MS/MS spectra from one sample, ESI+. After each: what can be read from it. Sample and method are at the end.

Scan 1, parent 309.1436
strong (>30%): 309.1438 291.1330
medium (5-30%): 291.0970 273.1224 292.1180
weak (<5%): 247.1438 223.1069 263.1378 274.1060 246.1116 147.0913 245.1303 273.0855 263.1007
The ion is C15H21N2O5+. Elutes at 2.3 min.
Assigned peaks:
- 147.0913 C9H11N2+
- 223.1069 C11H15N2O3+ (C4H6O2 lost)
- 246.1116 C14H16NO3+ (CH5NO2 lost)
- 247.1438 C14H19N2O2+ (CH2O3 lost)
- 263.1378 C14H19N2O3+ (CH2O2 lost)
- 273.1224 C15H17N2O3+ (2 H2O lost)
- 274.1060 C15H16NO4+ (H2O + NH3 lost)
- 291.1330 C15H19N2O4+ (H2O lost)
- 292.1180 C15H18NO5+ (NH3 lost)
- 309.1438 C15H21N2O5+ precursor

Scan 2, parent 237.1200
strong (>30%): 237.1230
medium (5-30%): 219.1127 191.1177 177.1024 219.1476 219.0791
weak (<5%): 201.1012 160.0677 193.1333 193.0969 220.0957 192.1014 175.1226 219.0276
The ion is C12H17N2O3+. Elutes at 2.3 min.
Assigned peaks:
- 175.1226 C11H15N2+ (CH2O3 lost)
- 177.1024 C10H13N2O+ (C2H4O2 lost)
- 191.1177 C11H15N2O+ (CH2O2 lost)
- 192.1014 C11H14NO2+ (CH3NO lost)
- 193.0969 C10H13N2O2+ (C2H4O lost)
- 193.1333 C11H17N2O+ (CO2 lost)
- 201.1012 C12H13N2O+ (2 H2O lost)
- 219.1127 C12H15N2O2+ (H2O lost)
- 220.0957 C12H14NO3+ (NH3 lost)
- 237.1230 C12H17N2O3+ precursor

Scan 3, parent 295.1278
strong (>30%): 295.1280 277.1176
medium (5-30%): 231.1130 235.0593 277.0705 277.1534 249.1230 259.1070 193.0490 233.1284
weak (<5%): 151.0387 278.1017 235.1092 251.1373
The ion is C14H19N2O5+. Elutes at 2.3 min.
Assigned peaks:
- 151.0387 C8H7O3+
- 193.0490 C10H9O4+
- 231.1130 C13H15N2O2+ (CH2O2 + H2O lost)
- 233.1284 C13H17N2O2+ (CH2O3 lost)
- 235.0593 C12H11O5+ (C2H8N2 lost)
- 249.1230 C13H17N2O3+ (CH2O2 lost)
- 251.1373 C13H19N2O3+ (CO2 lost)
- 259.1070 C14H15N2O3+ (2 H2O lost)
- 277.1176 C14H17N2O4+ (H2O lost)
- 278.1017 C14H16NO5+ (NH3 lost)
- 295.1280 C14H19N2O5+ precursor

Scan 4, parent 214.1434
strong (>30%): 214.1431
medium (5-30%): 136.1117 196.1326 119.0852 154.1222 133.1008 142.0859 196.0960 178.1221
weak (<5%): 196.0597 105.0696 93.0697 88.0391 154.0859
The ion is C11H20NO3+. Elutes at 2.3 min.
Assigned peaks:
- 88.0391 C3H6NO2+
- 93.0697 C7H9+
- 105.0696 C8H9+
- 119.0852 C9H11+ (C2H9NO3 lost)
- 136.1117 C9H14N+ (C2H6O3 lost)
- 142.0859 C7H12NO2+ (C4H8O lost)
- 154.0859 C8H12NO2+ (C3H8O lost)
- 154.1222 C9H16NO+ (C2H4O2 lost)
- 178.1221 C11H16NO+ (2 H2O lost)
- 196.1326 C11H18NO2+ (H2O lost)
- 214.1431 C11H20NO3+ precursor

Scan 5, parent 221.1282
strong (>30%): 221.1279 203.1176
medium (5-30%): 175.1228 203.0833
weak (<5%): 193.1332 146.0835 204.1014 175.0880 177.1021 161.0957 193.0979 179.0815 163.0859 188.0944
The ion is C12H17N2O2+. Elutes at 2.3 min.
Assigned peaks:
- 161.0957 C11H13O+ (CH4N2O lost)
- 163.0859 C9H11N2O+ (C3H6O lost)
- 175.1228 C11H15N2+ (CH2O2 lost)
- 177.1021 C10H13N2O+ (C2H4O lost)
- 179.0815 C9H11N2O2+ (C3H6 lost)
- 193.1332 C11H17N2O+ (CO lost)
- 203.1176 C12H15N2O+ (H2O lost)
- 204.1014 C12H14NO2+ (NH3 lost)
- 221.1279 C12H17N2O2+ precursor
